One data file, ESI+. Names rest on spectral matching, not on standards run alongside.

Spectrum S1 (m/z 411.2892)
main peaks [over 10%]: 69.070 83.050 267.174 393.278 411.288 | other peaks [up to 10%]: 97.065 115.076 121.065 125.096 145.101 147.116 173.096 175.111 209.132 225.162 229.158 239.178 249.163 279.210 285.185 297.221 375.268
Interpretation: Composition C27H39O3+; not identified further. Retention time: 7.2 min.
Peak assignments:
  m/z 69.070 C5H9+
  m/z 83.050 C5H7O+
  m/z 97.065 C6H9O+
  m/z 115.076 C6H11O2+
  m/z 121.065 C8H9O+
  m/z 125.096 C8H13O+
  m/z 145.101 C11H13+
  m/z 147.116 C11H15+
  m/z 173.096 C12H13O+
  m/z 175.111 C12H15O+
  m/z 209.132 C16H17+
  m/z 229.158 C16H21O+
  m/z 239.178 C18H23+
  m/z 267.174 C19H23O+
  m/z 279.210 C21H27+
  m/z 285.185 C19H25O2+
  m/z 297.221 C21H29O+
  m/z 375.268 C27H35O+ (loss of 2 H2O)
  m/z 393.278 C27H37O2+ (loss of H2O)
  m/z 411.288 C27H39O3+ (precursor)

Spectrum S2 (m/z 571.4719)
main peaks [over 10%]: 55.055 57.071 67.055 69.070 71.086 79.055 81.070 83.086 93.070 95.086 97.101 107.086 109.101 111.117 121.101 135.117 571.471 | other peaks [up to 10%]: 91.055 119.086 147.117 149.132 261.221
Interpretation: Composition C37H63O4+; not identified further. Class: Glycerolipids. Retention time: 7.2 min.
Peak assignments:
  m/z 55.055 C4H7+
  m/z 57.071 C4H9+
  m/z 67.055 C5H7+
  m/z 69.070 C5H9+
  m/z 71.086 C5H11+
  m/z 79.055 C6H7+
  m/z 81.070 C6H9+
  m/z 83.086 C6H11+
  m/z 91.055 C7H7+
  m/z 93.070 C7H9+
  m/z 95.086 C7H11+
  m/z 97.101 C7H13+
  m/z 107.086 C8H11+
  m/z 109.101 C8H13+
  m/z 111.117 C8H15+
  m/z 119.086 C9H11+
  m/z 121.101 C9H13+
  m/z 135.117 C10H15+
  m/z 147.117 C11H15+
  m/z 149.132 C11H17+
  m/z 261.221 C18H29O+
  m/z 571.471 C37H63O4+ (precursor)

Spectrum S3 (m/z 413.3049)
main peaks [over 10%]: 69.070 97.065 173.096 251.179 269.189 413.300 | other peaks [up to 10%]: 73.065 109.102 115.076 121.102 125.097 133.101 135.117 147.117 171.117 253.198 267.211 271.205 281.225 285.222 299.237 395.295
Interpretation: Composition C27H41O3+; not identified further. Retention time: 7.2 min.
Peak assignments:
  m/z 69.070 C5H9+
  m/z 97.065 C6H9O+
  m/z 109.102 C8H13+
  m/z 115.076 C6H11O2+
  m/z 121.102 C9H13+
  m/z 125.097 C8H13O+
  m/z 173.096 C12H13O+
  m/z 251.179 C19H23+
  m/z 267.211 C20H27+
  m/z 269.189 C19H25O+
  m/z 271.205 C19H27O+
  m/z 285.222 C20H29O+
  m/z 299.237 C21H31O+
  m/z 395.295 C27H39O2+ (loss of H2O)

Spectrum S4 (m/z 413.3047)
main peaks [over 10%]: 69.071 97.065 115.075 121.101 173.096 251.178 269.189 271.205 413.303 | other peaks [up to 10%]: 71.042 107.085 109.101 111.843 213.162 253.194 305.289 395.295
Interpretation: Composition C27H41O3+; not identified further. Retention time: 7.2 min.
Peak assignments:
  m/z 69.071 C5H9+
  m/z 97.065 C6H9O+
  m/z 107.085 C8H11+
  m/z 109.101 C8H13+
  m/z 115.075 C6H11O2+
  m/z 121.101 C9H13+
  m/z 173.096 C12H13O+
  m/z 253.194 C19H25+
  m/z 269.189 C19H25O+
  m/z 271.205 C19H27O+
  m/z 395.295 C27H39O2+ (loss of H2O)
  m/z 413.303 C27H41O3+ (precursor)

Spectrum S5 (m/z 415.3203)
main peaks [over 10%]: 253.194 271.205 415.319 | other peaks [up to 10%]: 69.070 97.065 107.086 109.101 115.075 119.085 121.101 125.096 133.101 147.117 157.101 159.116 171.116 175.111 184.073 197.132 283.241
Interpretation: Neutral formula C27H42O3 ([M+H]+); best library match diosgenin, SMILES CC1CCC2(OC1)OC1CC3C4CC=C5CC(O)CCC5(C)C4CCC3(C)C1C2C. (Lipids and lipid-like molecules > Prenol lipids). Retention time: 7.3 min.
Peak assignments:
  m/z 107.086 C8H11+
  m/z 109.101 C8H13+
  m/z 115.075 C6H11O2+
  m/z 119.085 C9H11+
  m/z 121.101 C9H13+
  m/z 125.096 C8H13O+
  m/z 133.101 C10H13+
  m/z 147.117 C11H15+
  m/z 157.101 C12H13+
  m/z 159.116 C12H15+
  m/z 175.111 C12H15O+
  m/z 197.132 C15H17+
  m/z 253.194 C19H25+
  m/z 271.205 C19H27O+
  m/z 283.241 C21H31+
  m/z 415.319 C27H43O3+ (precursor)

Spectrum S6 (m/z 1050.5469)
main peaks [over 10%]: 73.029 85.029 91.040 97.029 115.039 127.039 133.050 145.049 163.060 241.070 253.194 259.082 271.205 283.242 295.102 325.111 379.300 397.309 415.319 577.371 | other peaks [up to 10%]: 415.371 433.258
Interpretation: Composition C50H84NO22+; not identified further. Class: Steroids and steroid derivatives. Retention time: 7.3 min.
Peak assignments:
  m/z 73.029 C3H5O2+
  m/z 85.029 C4H5O2+
  m/z 91.040 C3H7O3+
  m/z 97.029 C5H5O2+
  m/z 115.039 C5H7O3+
  m/z 127.039 C6H7O3+
  m/z 133.050 C5H9O4+
  m/z 145.049 C6H9O4+
  m/z 163.060 C6H11O5+
  m/z 241.070 C11H13O6+
  m/z 253.194 C19H25+
  m/z 259.082 C11H15O7+
  m/z 271.205 C19H27O+
  m/z 283.242 C21H31+
  m/z 295.102 C11H19O9+
  m/z 325.111 C22H15NO2+•
  m/z 379.300 C27H39O+
  m/z 397.309 C27H41O2+
  m/z 415.319 C27H43O3+
  m/z 433.258 C25H37O6+

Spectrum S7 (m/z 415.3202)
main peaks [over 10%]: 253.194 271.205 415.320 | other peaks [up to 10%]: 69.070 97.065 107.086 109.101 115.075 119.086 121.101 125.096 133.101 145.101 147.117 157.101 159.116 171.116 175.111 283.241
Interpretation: Neutral formula C27H42O3 ([M+H]+); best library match diosgenin, SMILES C1CC2(C)C(CC3OC4(CCC(C)CO4)C(C)C32)C2CC=C3CC(O)CCC3(C)C12. Class: Prenol lipids. Possibly an in-source product of S6. Retention time: 7.3 min.
Peak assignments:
  m/z 107.086 C8H11+
  m/z 109.101 C8H13+
  m/z 115.075 C6H11O2+
  m/z 119.086 C9H11+
  m/z 121.101 C9H13+
  m/z 125.096 C8H13O+
  m/z 133.101 C10H13+
  m/z 145.101 C11H13+
  m/z 147.117 C11H15+
  m/z 157.101 C12H13+
  m/z 159.116 C12H15+
  m/z 171.116 C13H15+
  m/z 175.111 C12H15O+
  m/z 253.194 C19H25+
  m/z 271.205 C19H27O+
  m/z 283.241 C21H31+
  m/z 415.320 C27H43O3+ (precursor)

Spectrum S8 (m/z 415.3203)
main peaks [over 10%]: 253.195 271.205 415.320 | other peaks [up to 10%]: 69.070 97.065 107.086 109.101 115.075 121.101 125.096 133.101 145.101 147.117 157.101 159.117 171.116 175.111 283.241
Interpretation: [M+H]+ of diosgenin (C27H42O3); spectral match. C1C2OC3(CCC(C)CO3)C(C)C2C2(C)CCC3C(CC=C4CC(O)CCC43C)C12. Belongs to Lipids and lipid-like molecules / Prenol lipids. Possibly an in-source product of S6. Retention time: 7.3 min.
Peak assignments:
  m/z 107.086 C8H11+
  m/z 109.101 C8H13+
  m/z 115.075 C6H11O2+
  m/z 121.101 C9H13+
  m/z 125.096 C8H13O+
  m/z 133.101 C10H13+
  m/z 145.101 C11H13+
  m/z 147.117 C11H15+
  m/z 157.101 C12H13+
  m/z 159.117 C12H15+
  m/z 171.116 C13H15+
  m/z 175.111 C12H15O+
  m/z 253.195 C19H25+
  m/z 271.205 C19H27O+
  m/z 283.241 C21H31+
  m/z 415.320 C27H43O3+ (precursor)

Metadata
Sample origin: Clivia miniata
Instrument: Orbitrap Fusion
Setting: botanical garden, adult live plants
Material: stem
Title: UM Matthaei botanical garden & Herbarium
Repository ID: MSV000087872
